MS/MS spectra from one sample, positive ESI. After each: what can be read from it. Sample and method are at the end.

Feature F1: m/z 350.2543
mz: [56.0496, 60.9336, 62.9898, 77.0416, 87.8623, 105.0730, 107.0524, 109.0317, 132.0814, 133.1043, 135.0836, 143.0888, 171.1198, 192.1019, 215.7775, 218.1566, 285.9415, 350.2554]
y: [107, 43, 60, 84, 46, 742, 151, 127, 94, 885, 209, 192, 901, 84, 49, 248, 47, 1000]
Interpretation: No confident match or formula. RT 365 s.

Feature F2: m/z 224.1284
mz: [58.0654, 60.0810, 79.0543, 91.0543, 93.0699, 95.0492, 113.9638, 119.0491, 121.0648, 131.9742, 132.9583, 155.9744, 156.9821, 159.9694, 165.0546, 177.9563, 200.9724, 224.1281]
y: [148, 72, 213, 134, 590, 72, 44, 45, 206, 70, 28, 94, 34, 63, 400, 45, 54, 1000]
assignment: ["C3H8N+", "C3H10N+", "C6H7+", "C7H7+", "C7H9+", "C6H7O+", null, "C8H7O+", "C8H9O+", null, null, null, null, null, "C9H9O3+", null, null, "precursor"]
Interpretation: Ion formula C12H18NO3+; adduct and structure open. RT 348 s.
Possible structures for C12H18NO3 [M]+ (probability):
  tyrosine betaine, C[N+](C)(C)C(Cc1ccc(O)cc1)C(=O)O (0.10)
  C[N+](C)(C)CC(OC(=O)O)c1ccccc1 (in silico) (0.05)
  none of these (0.85)

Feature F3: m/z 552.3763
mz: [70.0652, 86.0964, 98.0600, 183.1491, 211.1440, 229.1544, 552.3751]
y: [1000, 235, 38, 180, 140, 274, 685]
assignment: ["C4H8N+", "C5H12N+", null, "C10H19N2O+", "C11H19N2O2+", "C11H21N2O3+", "precursor"]
Interpretation: Ion formula C28H50N5O6+; adduct and structure open. RT 295 s.

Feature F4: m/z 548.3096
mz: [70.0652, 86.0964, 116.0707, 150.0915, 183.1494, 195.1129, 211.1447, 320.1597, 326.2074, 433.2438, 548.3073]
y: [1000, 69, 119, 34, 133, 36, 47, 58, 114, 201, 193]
assignment: ["C4H8N+", "C5H12N+", "C5H10NO2+", null, "C10H19N2O+", null, "C11H19N2O2+", "C16H22N3O4+", "C16H28N3O4+", "C22H33N4O5+", "precursor"]
Interpretation: C27H42N5O7+; most likely C27H41N5O7 as [M+H]+. No structure assigned. Class: Polypeptides. RT 315 s.

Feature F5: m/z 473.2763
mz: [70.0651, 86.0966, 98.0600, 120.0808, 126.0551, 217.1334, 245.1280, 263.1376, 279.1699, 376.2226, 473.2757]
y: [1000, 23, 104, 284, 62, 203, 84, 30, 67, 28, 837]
assignment: ["C4H8N+", null, "C5H8NO+", "C8H10N+", "C6H8NO2+", "C13H17N2O+", "C14H17N2O2+", null, "C15H23N2O3+", null, "precursor"]
Interpretation: C25H37N4O5+; most likely C25H36N4O5 as [M+H]+. No structure assigned. Class: Polypeptides. RT 296 s.
Possible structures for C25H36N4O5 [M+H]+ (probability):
  CC(C)CC(NC(=O)C(Cc1ccccc1)NC(=O)C1CCCN1C(=O)C1CCCN1)C(=O)O (in silico) (0.16)
  CCC(C)C(NC(=O)C(Cc1ccccc1)NC(=O)C1CCCN1C(=O)C1CCCN1)C(=O)O (in silico) (0.07)
  none of these (0.77)

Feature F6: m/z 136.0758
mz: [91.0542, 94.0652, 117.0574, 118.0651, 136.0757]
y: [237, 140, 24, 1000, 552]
assignment: ["C7H7+", "C6H8N+", null, "C8H8N+", "precursor"]
Interpretation: Ion formula C8H10NO+; adduct and structure open. RT 294 s.

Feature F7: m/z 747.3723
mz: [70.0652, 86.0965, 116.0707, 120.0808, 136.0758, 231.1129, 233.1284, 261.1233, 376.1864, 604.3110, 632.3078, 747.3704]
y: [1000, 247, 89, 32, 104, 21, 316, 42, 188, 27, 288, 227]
assignment: ["C4H8N+", "C5H12N+", "C5H10NO2+", null, "C8H10NO+", null, "C13H17N2O2+", "C14H17N2O3+", "C19H26N3O5+", null, "C34H42N5O7+", "precursor"]
Interpretation: C39H51N6O9+; most likely C39H50N6O9 as [M+H]+. No structure assigned. Class: Polypeptides. RT 304 s.
Possible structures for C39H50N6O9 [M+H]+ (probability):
  CC(C)CC(NC(=O)C(Cc1ccccc1)NC(=O)C1CCC(=O)N1)C(=O)N1CCCC1C(=O)NC(Cc1ccc(O)cc1)C(=O)N1CCCC1C(=O)O (in silico) (0.10)
  none of these (0.90)

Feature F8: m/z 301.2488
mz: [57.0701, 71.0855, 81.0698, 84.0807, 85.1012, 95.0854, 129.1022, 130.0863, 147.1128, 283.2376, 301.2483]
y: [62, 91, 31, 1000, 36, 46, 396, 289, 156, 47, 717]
assignment: ["C4H9+", "C5H11+", "C6H9+", "C5H10N+", "C6H13+", "C7H11+", "C6H13N2O+", "C6H12NO2+", "C6H15N2O2+", "C16H31N2O2+", "precursor"]
Interpretation: Putatively Lys-C10:0 (C16H32N2O3, [M+H]+): C(CCCCCCC)CC(=O)NC(CCCCN)C(=O)O Alternative with the same formula: C10:0 N-Acyl Lysine (CCCCCCCCCC(=O)NCCCCC(N)C(=O)O). RT 321 s.

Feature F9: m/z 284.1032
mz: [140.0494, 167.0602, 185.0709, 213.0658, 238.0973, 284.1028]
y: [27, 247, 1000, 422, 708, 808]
assignment: [null, "C11H7N2+", "C11H9N2O+", "C12H9N2O2+", "C14H12N3O+", "precursor"]
Interpretation: C15H14N3O3+; most likely C15H13N3O3 as [M+H]+. No structure assigned. RT 346 s.
Possible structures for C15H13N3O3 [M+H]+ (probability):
  2-(9H-pyrido[3,4-b]indole-3-carbonylamino)propanoic acid, CC(NC(=O)c1cc2c(cn1)[nH]c1ccccc12)C(=O)O (0.29)
  CC(NC(=O)c1nccc2c1[nH]c1ccccc12)C(=O)O (in silico) (0.15)
  none of these (0.56)

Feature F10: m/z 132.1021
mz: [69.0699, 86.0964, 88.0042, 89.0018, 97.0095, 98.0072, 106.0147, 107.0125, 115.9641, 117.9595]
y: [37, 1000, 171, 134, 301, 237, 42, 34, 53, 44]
assignment: [null, "C5H12N+", null, null, null, null, null, null, null, null]
Interpretation: C6H14NO2+; most likely C6H13NO2 as [M+H]+. No structure assigned. Class: Carboxylic acids and derivatives. RT 368 s.
Possible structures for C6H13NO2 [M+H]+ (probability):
  Leucine, CC(C)CC(N)C(=O)O (0.13)
  Isoleucine, CCC(C)C(N)C(=O)O (0.06)
  Norleucine, CCCCC(N)C(=O)O (0.04)
  none of these (0.77)

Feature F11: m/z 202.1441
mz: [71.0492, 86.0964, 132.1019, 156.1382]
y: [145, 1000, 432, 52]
assignment: ["C4H7O+", "C5H12N+", "C6H14NO2+", "C9H18NO+"]
Interpretation: C10H20NO3+; most likely C10H19NO3 as [M+H]+. No structure assigned. RT 296 s.

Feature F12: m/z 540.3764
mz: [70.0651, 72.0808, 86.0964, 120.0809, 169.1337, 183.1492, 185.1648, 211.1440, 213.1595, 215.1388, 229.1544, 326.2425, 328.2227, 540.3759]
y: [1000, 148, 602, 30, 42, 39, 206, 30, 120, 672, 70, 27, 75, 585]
assignment: ["C4H8N+", "C4H10N+", "C5H12N+", null, "C9H17N2O+", null, "C10H21N2O+", null, "C11H21N2O2+", "C10H19N2O3+", "C11H21N2O3+", null, "C16H30N3O4+", "precursor"]
Interpretation: C27H50N5O6+; most likely C27H49N5O6 as [M+H]+. No structure assigned. RT 283 s.

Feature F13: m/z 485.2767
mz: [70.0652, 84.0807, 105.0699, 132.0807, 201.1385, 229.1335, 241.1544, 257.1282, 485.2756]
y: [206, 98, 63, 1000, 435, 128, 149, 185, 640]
assignment: ["C4H8N+", "C5H10N+", "C8H9+", "C9H10N+", "C13H17N2+", "C14H17N2O+", "C12H21N2O3+", "C15H17N2O2+", "precursor"]
Interpretation: Ion formula C26H37N4O5+; adduct and structure open. Class: Carboxylic acids and derivatives. RT 287 s.

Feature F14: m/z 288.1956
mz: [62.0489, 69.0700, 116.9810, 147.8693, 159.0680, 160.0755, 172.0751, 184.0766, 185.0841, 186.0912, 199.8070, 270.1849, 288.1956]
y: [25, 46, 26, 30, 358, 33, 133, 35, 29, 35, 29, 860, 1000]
assignment: [null, "C5H9+", null, null, "C10H9NO+•", null, "C11H10NO+", null, null, "C12H12NO+", null, "C18H24NO+", "precursor"]
Interpretation: Ion formula C18H26NO2+; adduct and structure open. Class: Quinolines and derivatives. RT 353 s.

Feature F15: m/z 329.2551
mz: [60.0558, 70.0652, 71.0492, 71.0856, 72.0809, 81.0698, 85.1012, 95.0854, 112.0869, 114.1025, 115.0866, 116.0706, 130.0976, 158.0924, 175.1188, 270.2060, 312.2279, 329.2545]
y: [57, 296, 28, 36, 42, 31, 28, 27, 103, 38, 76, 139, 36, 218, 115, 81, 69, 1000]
assignment: [null, "C4H8N+", "C4H7O+", "C5H11+", "C4H10N+", "C6H9+", "C6H13+", "C7H11+", "C5H10N3+", "C5H12N3+", "C5H11N2O+", "C5H10NO2+", "C5H12N3O+", "C6H12N3O2+", "C6H15N4O2+", "C15H28NO3+", "C16H30N3O3+", "precursor"]
Interpretation: C16H32N4O3, seen as [M+H]+. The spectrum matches C10:0 N-Acyl Arginine, CCCCCCCCCC(=O)NC(CCCN=C(N)N)C(=O)O (MSI level 2). RT 325 s.

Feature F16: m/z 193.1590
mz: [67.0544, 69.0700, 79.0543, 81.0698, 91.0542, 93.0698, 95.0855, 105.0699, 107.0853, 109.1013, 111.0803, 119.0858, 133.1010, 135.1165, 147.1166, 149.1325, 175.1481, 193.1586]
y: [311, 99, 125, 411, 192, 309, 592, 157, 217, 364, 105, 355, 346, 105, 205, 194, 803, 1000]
assignment: ["C5H7+", "C5H9+", "C6H7+", "C6H9+", "C7H7+", "C7H9+", "C7H11+", "C8H9+", "C8H11+", "C8H13+", "C7H11O+", "C9H11+", "C10H13+", "C10H15+", "C11H15+", "C11H17+", "C13H19+", "precursor"]
Interpretation: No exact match. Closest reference: 12-Hydroxy lauric acid, O=C(O)CCCCCCCCCCCO ([M+H-2H2O]+ 181.1587), shifted by +12.0000 (+C). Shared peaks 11, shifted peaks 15. That gives C13H21O+. RT 356 s.

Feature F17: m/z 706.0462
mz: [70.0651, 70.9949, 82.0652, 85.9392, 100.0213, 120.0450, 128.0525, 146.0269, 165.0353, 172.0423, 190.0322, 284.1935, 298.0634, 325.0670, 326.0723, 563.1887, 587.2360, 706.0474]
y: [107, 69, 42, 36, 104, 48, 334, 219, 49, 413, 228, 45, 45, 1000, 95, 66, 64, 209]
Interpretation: Unassigned. RT 352 s.

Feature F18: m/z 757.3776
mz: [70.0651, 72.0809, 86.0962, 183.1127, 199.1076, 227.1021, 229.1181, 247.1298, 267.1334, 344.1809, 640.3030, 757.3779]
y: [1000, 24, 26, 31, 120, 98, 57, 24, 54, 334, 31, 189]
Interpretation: Unassigned. RT 333 s.

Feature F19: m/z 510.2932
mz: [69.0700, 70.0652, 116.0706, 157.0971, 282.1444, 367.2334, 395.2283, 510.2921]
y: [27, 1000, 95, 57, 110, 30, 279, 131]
assignment: [null, "C4H8N+", "C5H10NO2+", "C7H13N2O2+", "C13H20N3O4+", null, "C19H31N4O5+", "precursor"]
Interpretation: C24H40N5O7+; most likely C24H39N5O7 as [M+H]+. No structure assigned. Class: Polypeptides. RT 312 s.
Possible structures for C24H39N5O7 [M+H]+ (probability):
  CCC(C)C(NC(=O)C1CCCN1C(=O)C(CO)NC(=O)C1CCCN1)C(=O)N1CCCC1C(=O)O (in silico) (0.16)
  CCC(C)C(NC(=O)C1CCCN1C(=O)C1CCCN1C(=O)C(N)CO)C(=O)N1CCCC1C(=O)O (in silico) (0.05)
  none of these (0.79)

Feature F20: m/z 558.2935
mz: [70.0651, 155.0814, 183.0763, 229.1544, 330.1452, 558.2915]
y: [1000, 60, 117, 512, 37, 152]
assignment: ["C4H8N+", "C7H11N2O2+", "C8H11N2O3+", "C11H21N2O3+", null, "precursor"]
Interpretation: C28H40N5O7+; most likely C28H39N5O7 as [M+H]+. No structure assigned. RT 301 s.

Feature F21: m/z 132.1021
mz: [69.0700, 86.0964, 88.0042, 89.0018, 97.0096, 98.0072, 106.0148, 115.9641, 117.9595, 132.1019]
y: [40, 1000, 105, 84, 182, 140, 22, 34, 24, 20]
assignment: [null, "C5H12N+", null, null, null, null, null, null, null, "precursor"]
Interpretation: C6H14NO2+; most likely C6H13NO2 as [M+H]+. No structure assigned. Class: Carboxylic acids and derivatives. RT 321 s.
Possible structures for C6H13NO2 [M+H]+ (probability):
  Leucine, CC(C)CC(N)C(=O)O (0.13)
  Isoleucine, CCC(C)C(N)C(=O)O (0.06)
  Norleucine, CCCCC(N)C(=O)O (0.04)
  none of these (0.77)

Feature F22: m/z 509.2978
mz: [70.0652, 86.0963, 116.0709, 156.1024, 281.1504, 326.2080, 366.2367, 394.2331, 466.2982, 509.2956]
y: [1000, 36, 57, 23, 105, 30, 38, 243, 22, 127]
assignment: ["C4H8N+", null, "C5H10NO2+", null, "C14H21N2O4+", null, null, "C20H32N3O5+", null, "precursor"]
Interpretation: C25H41N4O7+; most likely C25H40N4O7 as [M+H]+. No structure assigned. RT 335 s.

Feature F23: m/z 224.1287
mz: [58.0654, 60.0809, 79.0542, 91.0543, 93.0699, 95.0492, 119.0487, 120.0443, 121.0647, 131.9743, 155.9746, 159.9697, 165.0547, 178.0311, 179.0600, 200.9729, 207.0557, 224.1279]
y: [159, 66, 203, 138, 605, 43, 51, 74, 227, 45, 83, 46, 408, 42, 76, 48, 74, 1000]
assignment: ["C3H8N+", "C3H10N+", "C6H7+", "C7H7+", "C7H9+", "C6H7O+", "C8H7O+", "C7H6NO+", "C8H9O+", null, null, null, "C9H9O3+", null, null, null, null, "precursor"]
Interpretation: Ion formula C12H18NO3+; adduct and structure open. RT 316 s.
Possible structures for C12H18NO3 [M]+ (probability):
  tyrosine betaine, C[N+](C)(C)C(Cc1ccc(O)cc1)C(=O)O (0.10)
  C[N+](C)(C)CC(OC(=O)O)c1ccccc1 (in silico) (0.05)
  none of these (0.85)

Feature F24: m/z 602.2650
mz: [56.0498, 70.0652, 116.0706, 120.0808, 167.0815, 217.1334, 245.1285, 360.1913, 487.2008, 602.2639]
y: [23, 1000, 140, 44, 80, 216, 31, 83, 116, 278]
assignment: [null, "C4H8N+", "C5H10NO2+", "C8H10N+", "C8H11N2O2+", "C13H17N2O+", null, null, "C24H31N4O5S+", "precursor"]
Interpretation: C29H40N5O7S+; most likely C29H39N5O7S as [M+H]+. No structure assigned. Class: Polypeptides. RT 294 s.
Possible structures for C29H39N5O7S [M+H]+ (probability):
  CSCCC(NC(=O)C1CCC(=O)N1)C(=O)N1CCCC1C(=O)NC(Cc1ccccc1)C(=O)N1CCCC1C(=O)O (in silico) (0.21)
  none of these (0.79)

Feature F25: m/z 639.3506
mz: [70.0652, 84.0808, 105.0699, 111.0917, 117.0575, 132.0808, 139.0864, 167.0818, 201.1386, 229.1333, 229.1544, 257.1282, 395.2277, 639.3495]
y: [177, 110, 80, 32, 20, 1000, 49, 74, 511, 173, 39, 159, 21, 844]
assignment: ["C4H8N+", "C5H10N+", "C8H9+", null, null, "C9H10N+", "C7H11N2O+", "C8H11N2O2+", "C13H17N2+", "C14H17N2O+", null, "C15H17N2O2+", null, "precursor"]
Interpretation: Ion formula C33H47N6O7+; adduct and structure open. RT 282 s.

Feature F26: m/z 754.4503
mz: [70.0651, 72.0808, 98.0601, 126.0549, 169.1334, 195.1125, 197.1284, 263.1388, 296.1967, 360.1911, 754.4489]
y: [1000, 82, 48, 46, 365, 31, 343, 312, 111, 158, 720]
assignment: ["C4H8N+", "C4H10N+", "C5H8NO+", "C6H8NO2+", "C9H17N2O+", null, "C10H17N2O2+", "C14H19N2O3+", "C15H26N3O3+", "C19H26N3O4+", "precursor"]
Interpretation: Ion formula C39H60N7O8+; adduct and structure open. Class: Polypeptides. RT 289 s.

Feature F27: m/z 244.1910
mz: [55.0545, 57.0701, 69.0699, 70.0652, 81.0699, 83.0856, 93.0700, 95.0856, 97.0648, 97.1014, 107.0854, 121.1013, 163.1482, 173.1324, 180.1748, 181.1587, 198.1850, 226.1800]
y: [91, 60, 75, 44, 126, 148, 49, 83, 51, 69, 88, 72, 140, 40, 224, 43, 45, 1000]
assignment: ["C4H7+", "C4H9+", "C5H9+", "C4H8N+", "C6H9+", "C6H11+", "C7H9+", "C7H11+", "C6H9O+", "C7H13+", "C8H11+", "C9H13+", "C12H19+", "C13H17+", "C12H22N+", "C12H21O+", "C12H24NO+", "C13H24NO2+"]
Interpretation: C13H26NO3+; most likely C13H25NO3 as [M+H]+. No structure assigned. Class: Fatty Acyls. RT 330 s.
Possible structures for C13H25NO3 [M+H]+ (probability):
  13-amino-13-oxotridecanoic acid, NC(=O)CCCCCCCCCCCC(=O)O (in silico) (0.21)
  none of these (0.79)

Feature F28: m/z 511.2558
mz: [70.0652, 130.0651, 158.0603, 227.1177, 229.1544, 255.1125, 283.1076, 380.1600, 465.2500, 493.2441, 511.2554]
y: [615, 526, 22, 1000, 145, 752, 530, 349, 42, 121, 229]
assignment: ["C4H8N+", "C9H8N+", null, "C14H15N2O+", "C11H21N2O3+", "C15H15N2O2+", "C16H15N2O3+", "C21H22N3O4+", "C26H33N4O4+", "C27H33N4O5+", "precursor"]
Interpretation: C27H35N4O6+; most likely C27H34N4O6 as [M+H]+. No structure assigned. RT 322 s.

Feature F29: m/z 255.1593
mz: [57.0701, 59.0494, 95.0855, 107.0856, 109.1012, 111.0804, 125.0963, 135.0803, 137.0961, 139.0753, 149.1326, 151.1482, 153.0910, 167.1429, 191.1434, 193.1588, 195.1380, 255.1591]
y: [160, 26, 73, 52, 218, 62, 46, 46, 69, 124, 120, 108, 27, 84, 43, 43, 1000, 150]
assignment: ["C4H9+", null, "C7H11+", "C8H11+", "C8H13+", "C7H11O+", "C8H13O+", "C9H11O+", "C9H13O+", "C8H11O2+", "C11H17+", "C11H19+", null, "C11H19O+", "C13H19O+", "C13H21O+", "C12H19O2+", "precursor"]
Interpretation: Ion formula C14H23O4+; adduct and structure open. RT 365 s.

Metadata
Acquired on: Q Exactive
Run type: blank
Title: P aeruginosa specialized metabolome
